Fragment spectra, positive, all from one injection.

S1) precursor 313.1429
strong, 15-100%: 91.054 [C7H7+] / 149.023 [C8H5O3+ (C11H16O lost)]. weak, 0-15%: 57.070 / 92.057 / 150.026 / 175.111 [C12H15O+ (C7H6O3 lost)] / 211.148 / 223.148 / 227.143 [C16H19O+ (C3H2O3 lost)] / 283.205 / 295.204.
Benzyl butyl phthalate, CCCCOC(=O)c1ccccc1C(=O)OCc1ccccc1 or a close isomer (C19H20O4, [M+H]+). Likely class: Benzene and substituted derivatives. Estimated probability 0.91. It comes off at 413 s.
Ranked candidates for C19H20O4 [M+H]+: Benzyl butyl phthalate, CCCCOC(=O)c1ccccc1C(=O)OCc1ccccc1, p=0.91; something else, p=0.09

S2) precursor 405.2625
strong, 15-100%: 81.070 [C6H9+] / 95.049 [C6H7O+] / 95.085 [C7H11+] / 107.085 [C8H11+] / 109.101 [C8H13+] / 119.085 [C9H11+] / 121.101 / 123.044 [C7H7O2+] / 135.117 [C10H15+] / 155.070 [C8H11O3+] / 185.096 [C13H13O+] / 191.179 [C14H23+] / 203.106 [C13H15O2+] / 211.111 [C15H15O+ (C9H22O4 lost)] / 225.127 / 251.200 [C16H27O2+ (C8H10O3 lost)] / 295.205 [C21H27O+ (C3H10O4 lost)] / 313.216 [C21H29O2+ (C3H8O3 lost)] / 355.226 [C23H31O3+ (CH6O2 lost)] / 373.236 [C23H33O4+ (CH4O lost)] / 387.252 [C24H35O4+ (H2O lost)] / 405.262 [C24H37O5+ (precursor)]. weak, 0-15%: 93.070 [C7H9+] / 125.060 [C7H9O2+] / 133.101 [C10H13+] / 189.164 [C14H21+] / 263.200 [C17H27O2+ (C7H10O3 lost)] / 327.231 [C22H31O2+ (C2H6O3 lost)].
Ion C24H37O5+, likely [M+H]+ of C24H36O5; structure open. Estimated probability 0.80. It comes off at 414 s.

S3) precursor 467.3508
strong, 15-100%: 55.054 [C4H7+] / 57.070 [C4H9+] / 69.070 [C5H9+] / 71.086 [C5H11+] / 81.070 [C6H9+] / 83.085 [C6H11+] / 89.060 / 93.070 [C7H9+] / 95.085 [C7H11+] / 97.101 [C7H13+] / 99.044 [C5H7O2+] / 107.085 [C8H11+] / 109.101 [C8H13+] / 121.101 / 123.117 [C9H15+] / 133.101 [C10H13+] / 135.117 [C10H15+] / 157.101 [C12H13+] / 171.116 [C13H15+] / 197.132 [C15H17+] / 283.172 / 313.216 [C21H29O2+ (C10H18O lost)] / 367.262 [C25H35O2+ (C6H12O lost)] / 379.261 [C26H35O2+ (C5H12O lost)] / 437.340 [C30H45O2+ (CH2O lost)] / 438.346 / 449.341 [C31H45O2+ (H2O lost)] / 467.352 [C31H47O3+ (precursor)].
Composition C31H47O3+; not identified further. Estimated probability 0.95. It comes off at 414 s.

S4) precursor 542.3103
strong, 15-100%: 154.049 [C7H8NO3+] / 198.112 [C10H16NO3+] / 524.300 [C31H42NO6+ (H2O lost)] / 542.312 [C31H44NO7+ (precursor)]. weak, 0-15%: 69.070 [C5H9+] / 89.059 / 107.086 [C8H11+] / 109.101 [C8H13+] / 116.107 [C6H14NO+] / 119.085 [C9H11+] / 134.045 [C4H8NO4+] / 145.101 [C11H13+] / 153.091 [C9H13O2+] / 171.116 [C13H15+] / 173.096 [C12H13O+] / 173.132 [C13H17+] / 191.107 [C12H15O2+] / 197.132 [C15H17+] / 200.164 [C11H22NO2+] / 210.112 [C11H16NO3+] / 225.127 [C16H17O+] / 226.107 [C11H16NO4+] / 227.143 [C16H19O+] / 227.179 [C17H23+] / 263.179 [C20H23+] / 281.190 [C20H25O+] / 309.184 [C21H25O2+] / 506.290 [C31H40NO5+ (2 H2O lost)].
Best ion formula, uncertain: C31H44NO7+. Estimated probability 0.88. It comes off at 416 s.

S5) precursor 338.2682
strong, 15-100%: 67.054 [C5H7+] / 81.070 [C6H9+] / 95.085 [C7H11+] / 296.258 [C18H34NO2+ (C2H2O lost)] / 338.268 [C20H36NO3+ (precursor)]. weak, 0-15%: 60.045 [C2H6NO+] / 69.070 [C5H9+] / 83.085 [C6H11+] / 93.070 [C7H9+] / 100.112 [C6H14N+] / 107.085 [C8H11+] / 109.101 [C8H13+] / 112.112 [C7H14N+] / 121.101 / 123.117 [C9H15+] / 135.117 [C10H15+] / 137.132 [C10H17+] / 142.122 [C8H16NO+ (C12H20O2 lost)] / 149.132 [C11H17+ (C9H19NO3 lost)] / 177.127 [C12H17O+ (C8H19NO2 lost)] / 226.951 / 238.180 [C14H24NO2+ (C6H12O lost)] / 240.966 / 261.221 [C18H29O+ (C2H7NO2 lost)] / 278.247 [C18H32NO+ (C2H4O2 lost)] / 279.230 / 281.992 / 320.258 [C20H34NO2+ (H2O lost)].
Composition C20H36NO3+; not identified further. Estimated probability 1.00. It comes off at 421 s.

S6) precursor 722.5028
strong, 15-100%: 57.070 [C4H9+] / 71.085 [C5H11+] / 85.101 [C6H13+] / 87.044 [C4H7O2+] / 89.059 [C4H9O2+] / 102.091 / 133.086 [C6H13O3+] / 177.112 [C8H17O4+] / 247.205 [C17H27O+] / 291.231 [C19H31O2+] / 340.320 [C21H42NO2+]. weak, 0-15%: 121.065 [C8H9O+] / 123.117 [C9H15+] / 130.086 / 131.070 [C6H11O3+] / 147.080 [C10H11O+] / 149.096 [C10H13O+] / 163.111 / 165.091 [C10H13O2+] / 175.096 [C8H15O4+] / 191.106 / 209.117 / 221.137 / 273.220 / 283.262 [C18H35O2+] / 335.257 [C21H35O3+] / 705.476 [C37H69O12+ (NH3 lost)] / 722.502 [C37H72NO12+ (precursor)].
Composition C37H72NO12+; not identified further. Estimated probability 0.98. It comes off at 422 s.

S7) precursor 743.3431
strong, 15-100%: 71.085 [C5H11+] / 97.028 [C5H5O2+] / 99.080 [C6H11O+] / 306.278 / 441.208 [C20H34NaO9+] / 683.322 [C32H52NaO14+ (C2H4O2 lost)] / 743.343 [C34H56NaO16+ (precursor)]. weak, 0-15%: 69.033 [C4H5O+] / 81.033 [C5H5O+] / 81.070 [C6H9+] / 109.028 [C6H5O2+] / 127.039 [C6H7O3+] / 187.060 [C8H11O5+] / 243.122 [C12H19O5+] / 265.104 [C12H18NaO5+] / 307.282 / 308.294 / 309.298 / 325.125 [C14H22NaO7+] / 339.288 [C21H39O3+] / 343.135 [C14H24NaO8+] / 381.188 [C18H30NaO7+] / 442.212 / 567.240 [C26H40NaO12+ (C8H16O4 lost)] / 601.516 / 623.303 / 627.260 [C28H44NaO14+ (C6H12O2 lost)] / 684.324.
Ion C34H56NaO16+, likely [M+Na]+ of C34H56O16; structure open. Estimated probability 0.95. It comes off at 423 s.

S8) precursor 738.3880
strong, 15-100%: 71.085 [C5H11+] / 97.028 [C5H5O2+] / 99.080 [C6H11O+] / 109.028 [C6H5O2+] / 127.039 [C6H7O3+] / 285.133 [C14H21O6+]. weak, 0-15%: 81.033 [C5H5O+] / 100.083 / 169.049 / 187.060 [C8H11O5+] / 225.111 / 243.122 [C12H19O5+] / 303.143.
Ion C34H60NO16+, likely [M+NH4]+ of C34H56O16; structure open. Estimated probability 0.99. It comes off at 424 s.

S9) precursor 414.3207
strong, 15-100%: 57.070 [C4H9+] / 71.085 [C5H11+] / 85.101 [C6H13+] / 89.060 / 121.065 [C8H9O+] / 133.086 / 165.091 [C10H13O2+] / 214.107 [C10H16NO4+] / 271.153 [C14H23O5+ (C9H21N lost)]. weak, 0-15%: 58.065 / 69.070 [C5H9+] / 93.070 [C7H9+] / 119.085 [C9H11+] / 123.117 [C9H15+] / 147.080 [C10H11O+] / 170.117 [C9H16NO2+] / 177.112 / 182.117 [C10H16NO2+] / 183.120 / 209.117 [C12H17O3+] / 215.110 / 247.205 / 272.157 / 291.232 / 312.170 / 395.276 / 396.289 / 397.293 [C23H41O5+ (NH3 lost)].
Composition C23H44NO5+; not identified further. Estimated probability 0.99. It comes off at 426 s.

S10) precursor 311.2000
strong, 15-100%: 187.111 [C13H15O+ (C8H12O lost)] / 209.132 [C16H17+ (C5H10O2 lost)] / 265.195 [C20H25+ (CH2O2 lost)] / 283.205 [C20H27O+ (CO lost)] / 311.200 [C21H27O2+ (precursor)]. weak, 0-15%: 69.069 [C5H9+] / 95.085 [C7H11+] / 109.101 [C8H13+] / 121.101 / 133.101 [C10H13+ (C11H14O2 lost)] / 137.096 [C9H13O+ (C12H14O lost)] / 159.117 [C12H15+ (C9H12O2 lost)] / 173.132 [C13H17+ (C8H10O2 lost)] / 175.111 [C12H15O+ (C9H12O lost)] / 185.132 [C14H17+ (C7H10O2 lost)] / 195.116 [C15H15+ (C6H12O2 lost)] / 197.133 [C15H17+ (C6H10O2 lost)] / 210.139 / 211.147 [C16H19+ (C5H8O2 lost)] / 213.127 [C15H17O+ (C6H10O lost)] / 223.148 [C17H19+ (C4H8O2 lost)] / 225.163 [C17H21+ (C4H6O2 lost)] / 227.143 [C16H19O+ (C5H8O lost)] / 227.178 [C17H23+ (C4H4O2 lost)] / 241.158 [C17H21O+ (C4H6O lost)] / 255.210 [C19H27+ (C2O2 lost)] / 284.208 / 293.185.
Composition C21H27O2+; not identified further. Estimated probability 1.00. It comes off at 428 s.

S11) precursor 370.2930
strong, 15-100%: 57.070 [C4H9+] / 71.085 [C5H11+] / 85.101 [C6H13+] / 89.059 / 121.065 [C8H9O+] / 133.086 / 165.091 [C10H13O2+] / 227.127 [C12H19O4+ (C9H21N lost)]. weak, 0-15%: 55.054 [C4H7+] / 62.060 / 69.070 [C5H9+] / 81.070 [C6H9+] / 93.070 [C7H9+] / 95.085 [C7H11+] / 97.101 [C7H13+] / 101.059 [C5H9O2+] / 109.101 [C8H13+] / 111.044 [C6H7O2+] / 119.085 [C9H11+] / 123.117 [C9H15+] / 129.054 [C6H9O3+] / 139.075 [C8H11O2+] / 143.094 / 147.065 [C6H11O4+] / 173.132 [C13H17+ (C8H23NO4 lost)] / 228.130 / 340.320 / 353.245.
Composition C21H40NO4+; not identified further. Likely class: Phenol ethers. Estimated probability 1.00. It comes off at 430 s.

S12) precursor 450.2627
strong, 15-100%: 450.263 [C28H36NO4+ (precursor)]. weak, 0-15%: 107.085 [C8H11+] / 119.085 [C9H11+] / 120.044 [C7H6NO+] / 132.044 [C8H6NO+] / 145.101 [C11H13+] / 148.039 [C8H6NO2+] / 150.055 [C8H8NO2+] / 158.060 [C10H8NO+] / 159.116 [C12H15+] / 171.116 [C13H15+] / 173.132 [C13H17+] / 176.070 [C10H10NO2+] / 185.132 [C14H17+] / 187.148 [C14H19+] / 202.050 [C11H8NO3+] / 204.065 [C11H10NO3+] / 211.148 [C16H19+] / 220.060 [C11H10NO4+] / 242.117 [C15H16NO2+] / 340.169 / 358.179 / 376.189 [C24H26NO3+ (C4H10O lost)] / 386.247 [C27H32NO+ (CH2O2 + H2O lost)] / 396.230 [C28H30NO+ (3 H2O lost)] / 414.242 [C28H32NO2+ (2 H2O lost)] / 432.252 [C28H34NO3+ (H2O lost)] / 433.255.
Best ion formula, uncertain: C28H36NO4+. Estimated probability 0.81. It comes off at 432 s.

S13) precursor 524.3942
strong, 15-100%: 81.070 [C6H9+] / 93.070 [C7H9+] / 95.085 [C7H11+] / 97.065 [C6H9O+] / 107.085 [C8H11+] / 109.101 [C8H13+] / 119.085 [C9H11+] / 121.101 / 125.096 [C8H13O+] / 127.112 [C8H15O+] / 133.101 [C10H13+] / 135.117 [C10H15+] / 145.101 [C11H13+] / 147.116 [C11H15+] / 149.096 [C10H13O+] / 153.091 [C9H13O2+] / 159.116 [C12H15+] / 161.132 [C12H17+] / 163.112 [C11H15O+] / 181.122 [C11H17O2+] / 182.154 [C11H20NO+] / 184.073 [C9H12O4+•] / 187.148 [C14H19+] / 347.257 [C22H35O3+ (C8H19NO3 lost)] / 435.325 [C30H43O2+ (H11NO4 lost)] / 453.335 [C30H45O3+ (H9NO3 lost)] / 471.346 [C30H47O4+ (2 H2O + NH3 lost)] / 489.357 [C30H49O5+ (H2O + NH3 lost)].
Composition C30H54NO6+; not identified further. Estimated probability 0.94. It comes off at 434 s.

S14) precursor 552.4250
strong, 15-100%: 57.070 [C4H9+] / 69.033 [C4H5O+] / 81.070 [C6H9+] / 95.085 [C7H11+] / 107.085 [C8H11+] / 109.101 [C8H13+] / 119.085 [C9H11+] / 121.101 / 125.096 [C8H13O+] / 127.112 [C8H15O+] / 133.101 [C10H13+] / 135.080 [C9H11O+] / 135.116 [C10H15+] / 145.101 [C11H13+] / 147.117 [C11H15+] / 149.096 [C10H13O+] / 153.091 [C9H13O2+] / 159.116 [C12H15+] / 161.132 [C12H17+] / 163.111 [C11H15O+] / 181.122 [C11H17O2+] / 209.153 [C13H21O2+] / 347.257 [C22H35O3+] / 435.324 [C30H43O2+ (C2H15NO4 lost)] / 453.335 [C30H45O3+ (C2H13NO3 lost)] / 471.346 [C30H47O4+ (C2H11NO2 lost)] / 489.357 [C30H49O5+ (C2H9NO lost)]. weak, 0-15%: 173.132 [C13H17+].
Ion C32H58NO6+, likely [M+NH4]+ of C32H54O6; structure open. Estimated probability 0.97. It comes off at 435 s.

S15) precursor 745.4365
strong, 15-100%: 60.045 [C2H6NO+] / 72.081 [C4H10N+] / 86.096 [C5H12N+] / 136.075 [C8H10NO+] / 188.091 [C8H14NO4+] / 190.122 [C12H16NO+] / 204.138 [C13H18NO+] / 206.102 [C8H16NO5+] / 437.227 [C22H33N2O7+] / 438.231 / 465.222 [C23H33N2O8+] / 505.290 [C27H41N2O7+] / 550.312 [C28H44N3O8+ (C11H17NO2 lost)] / 646.368 [C34H52N3O9+ (C5H9NO lost)]. weak, 0-15%: 69.070 [C5H9+] / 114.091 [C6H12NO+] / 170.081 [C8H12NO3+] / 178.086 [C10H12NO2+] / 185.164 [C10H21N2O+] / 232.133 [C14H18NO2+] / 250.143 [C14H20NO3+] / 272.200 [C18H26NO+] / 319.186 [C14H27N2O6+] / 491.274 [C26H39N2O7+] / 533.285 [C28H41N2O8+] / 559.336 [C31H47N2O7+ (C8H14N2O3 lost)] / 578.306 [C29H44N3O9+ (C10H17NO lost)] / 618.373 [C33H52N3O8+ (C6H9NO2 lost)].
Ion C39H61N4O10+, likely [M+H]+ of C39H60N4O10; structure open. Estimated probability 0.93. It comes off at 436 s.

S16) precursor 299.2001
strong, 15-100%: 173.096 [C12H13O+ (C8H14O lost)] / 191.106 [C12H15O2+ (C8H12 lost)] / 225.127 [C16H17O+ (C4H10O lost)] / 227.143 [C16H19O+ (C4H8O lost)] / 299.200 [C20H27O2+ (precursor)]. weak, 0-15%: 57.070 / 67.054 / 69.070 [C5H9+] / 81.070 [C6H9+] / 83.085 [C6H11+] / 95.085 [C7H11+] / 97.101 [C7H13+] / 109.101 [C8H13+ (C12H14O2 lost)] / 111.117 / 123.117 / 145.101 / 151.075 / 185.096 [C13H13O+ (C7H14O lost)] / 189.091 [C12H13O2+ (C8H14 lost)] / 192.110 / 197.132 [C15H17+ (C5H10O2 lost)] / 205.122 [C13H17O2+ (C7H10 lost)] / 212.119 / 226.132 / 228.146 / 229.122 [C15H17O2+ (C5H10 lost)] / 243.137 [C16H19O2+ (C4H8 lost)] / 281.189 [C20H25O+ (H2O lost)].
Composition C20H27O2+; not identified further. Estimated probability 0.99. It comes off at 436 s.

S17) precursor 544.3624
strong, 15-100%: 69.070 [C5H9+] / 81.070 [C6H9+] / 83.085 [C6H11+] / 88.039 [C3H6NO2+] / 93.070 [C7H9+] / 95.085 [C7H11+] / 107.085 [C8H11+] / 109.101 [C8H13+] / 116.034 [C4H6NO3+] / 121.101 / 134.045 [C4H8NO4+] / 157.101 [C12H13+] / 173.096 [C12H13O+] / 175.111 [C12H15O+] / 187.111 [C13H15O+] / 377.319 [C28H41+ (C4H9NO6 lost)]. weak, 0-15%: 57.070 [C4H9+] / 74.023 [C2H4NO2+] / 97.101 [C7H13+] / 119.085 [C9H11+] / 123.117 [C9H15+] / 135.117 [C10H15+] / 145.101 [C11H13+] / 149.132 [C11H17+] / 155.085 [C12H11+] / 161.096 [C11H13O+] / 163.148 [C12H19+] / 191.106 [C12H15O2+].
Composition C32H50NO6+; not identified further. Estimated probability 0.91. It comes off at 438 s.

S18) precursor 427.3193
strong, 15-100%: 57.070 [C4H9+] / 69.070 [C5H9+] / 81.070 [C6H9+] / 83.085 [C6H11+] / 95.085 [C7H11+] / 409.310 [C28H41O2+ (H2O lost)] / 427.321 [C28H43O3+ (precursor)]. weak, 0-15%: 55.054 [C4H7+] / 93.070 [C7H9+] / 105.070 [C8H9+] / 107.085 [C8H11+] / 109.101 [C8H13+] / 119.085 [C9H11+] / 121.101 / 123.116 [C9H15+] / 125.132 / 131.085 [C10H11+] / 133.101 [C10H13+] / 135.117 [C10H15+] / 145.101 [C11H13+] / 147.080 [C10H11O+] / 147.117 [C11H15+] / 159.116 [C12H15+] / 161.132 [C12H17+] / 165.091 / 175.111 [C12H15O+] / 285.185 / 303.195.
Level 3: related to the [M+H]+ ion of Ergosterol peroxide, CC(C)C(C)C=CC(C)C1CCC2C1(C)CCC1C23C=CC2(CC(O)CCC12C)OO3, with -H2 (-2.0157 Da). Formula C28H42O3, [M+H]+. Treat the relationship as a lead only. It comes off at 439 s.

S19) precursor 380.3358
strong, 15-100%: 57.070 [C4H9+] / 71.085 [C5H11+] / 85.101 [C6H13+] / 89.059 / 91.054 [C7H7+] / 100.076 / 132.080 / 133.086 / 195.122 [C8H19O5+ (C12H27N lost)] / 363.310 [C20H43O5+ (NH3 lost)]. weak, 0-15%: 69.070 [C5H9+] / 73.065 [C4H9O+] / 81.070 [C6H9+] / 83.086 [C6H11+] / 95.085 [C7H11+] / 107.070 [C4H11O3+] / 109.101 / 111.117 / 130.086 / 151.096 [C6H15O4+] / 168.102 / 177.112 / 198.112 / 257.248 / 323.117 / 364.313.
Composition C20H46NO5+; not identified further. Likely class: Organooxygen compounds. Estimated probability 1.00. It comes off at 441 s.

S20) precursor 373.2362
strong, 15-100%: 81.070 [C6H9+] / 95.085 [C7H11+] / 109.101 [C8H13+] / 123.117 [C9H15+] / 149.132 [C11H17+] / 181.049 [C9H9O4+ (C14H24 lost)] / 195.065 [C10H11O4+ (C13H22 lost)] / 373.237 [C23H33O4+ (precursor)]. weak, 0-15%: 55.054 / 67.054 [C5H7+] / 69.070 [C5H9+] / 83.085 [C6H11+] / 93.070 [C7H9+] / 97.101 [C7H13+] / 107.085 [C8H11+] / 121.101 / 135.117 [C10H15+] / 137.059 [C8H9O2+] / 137.132 [C10H17+] / 178.086 / 182.052 / 191.179 [C14H23+ (C9H10O4 lost)] / 196.096 / 205.195 [C15H25+ (C8H8O4 lost)] / 207.064 [C11H11O4+ (C12H22 lost)] / 209.081 [C11H13O4+ (C12H20 lost)] / 223.095 / 355.225.
Composition C23H33O4+; not identified further. Estimated probability 0.93. It comes off at 445 s.

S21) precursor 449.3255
strong, 15-100%: 71.049 [C4H7O+] / 81.070 [C6H9+] / 93.070 [C7H9+] / 95.085 [C7H11+] / 101.060 [C5H9O2+] / 107.085 [C8H11+] / 109.101 [C8H13+] / 111.080 [C7H11O+] / 119.085 [C9H11+] / 121.101 / 125.096 [C8H13O+] / 127.112 [C8H15O+] / 133.101 [C10H13+] / 135.117 [C10H15+] / 139.075 [C8H11O2+] / 145.101 [C11H13+] / 147.117 [C11H15+] / 155.106 [C9H15O2+] / 159.117 [C12H15+] / 165.127 [C11H17O+] / 167.106 [C10H15O2+] / 183.138 [C11H19O2+] / 201.163 [C15H21+] / 261.185 [C17H25O2+ (C10H20O3 lost)] / 345.242 [C22H33O3+ (C5H12O2 lost)] / 363.252 [C22H35O4+ (C5H10O lost)] / 413.304 [C27H41O3+ (2 H2O lost)] / 431.315 [C27H43O4+ (H2O lost)].
Composition C27H45O5+; not identified further. Estimated probability 0.93. It comes off at 445 s.

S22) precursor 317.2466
strong, 15-100%: 95.085 [C7H11+] / 173.132 [C13H17+ (C8H16O2 lost)] / 199.148 [C15H19+ (C6H14O2 lost)] / 211.148 / 225.163 / 255.210 [C19H27+ (C2H6O2 lost)] / 281.226 [C21H29+ (2 H2O lost)] / 299.236 [C21H31O+ (H2O lost)] / 317.247 [C21H33O2+ (precursor)]. weak, 0-15%: 81.070 [C6H9+] / 107.085 [C8H11+] / 109.101 [C8H13+] / 119.085 [C9H11+ (C12H22O2 lost)] / 121.101 / 123.117 [C9H15+ (C12H18O2 lost)] / 135.117 [C10H15+ (C11H18O2 lost)] / 147.117 [C11H15+ (C10H18O2 lost)] / 159.116 [C12H15+ (C9H18O2 lost)] / 161.132 [C12H17+ (C9H16O2 lost)] / 185.132 [C14H17+ (C7H16O2 lost)] / 187.148 [C14H19+ (C7H14O2 lost)] / 201.163 [C15H21+ (C6H12O2 lost)] / 213.163 [C16H21+ (C5H12O2 lost)] / 239.179 [C18H23+ (C3H10O2 lost)] / 271.241 [C20H31+ (CH2O2 lost)] / 272.080 / 273.221 [C19H29O+ (C2H4O lost)] / 300.240.
Ion C21H33O2+, likely [M+H]+ of C21H32O2; structure open. Estimated probability 0.73. It comes off at 446 s.
Ranked candidates for C21H32O2 [M+H]+: 5beta-pregnan-3,20-dione, CC(=O)C1CCC2C3CCC4CC(=O)CCC4(C)C3CCC12C, p=0.16; CC12CCC(O)CC1=CCC1C2CCC2(C)C(CC=O)CCC12, p=0.04; something else, p=0.80

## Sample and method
Sample origin: Alternaria
MS platform: Q Exactive
Extract: ethyl acetate
Method: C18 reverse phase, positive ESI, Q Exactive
Material: fungal culture extract
Time: 3 weeks
Project: Chemical and Genetic Fungal Diversity
Accession: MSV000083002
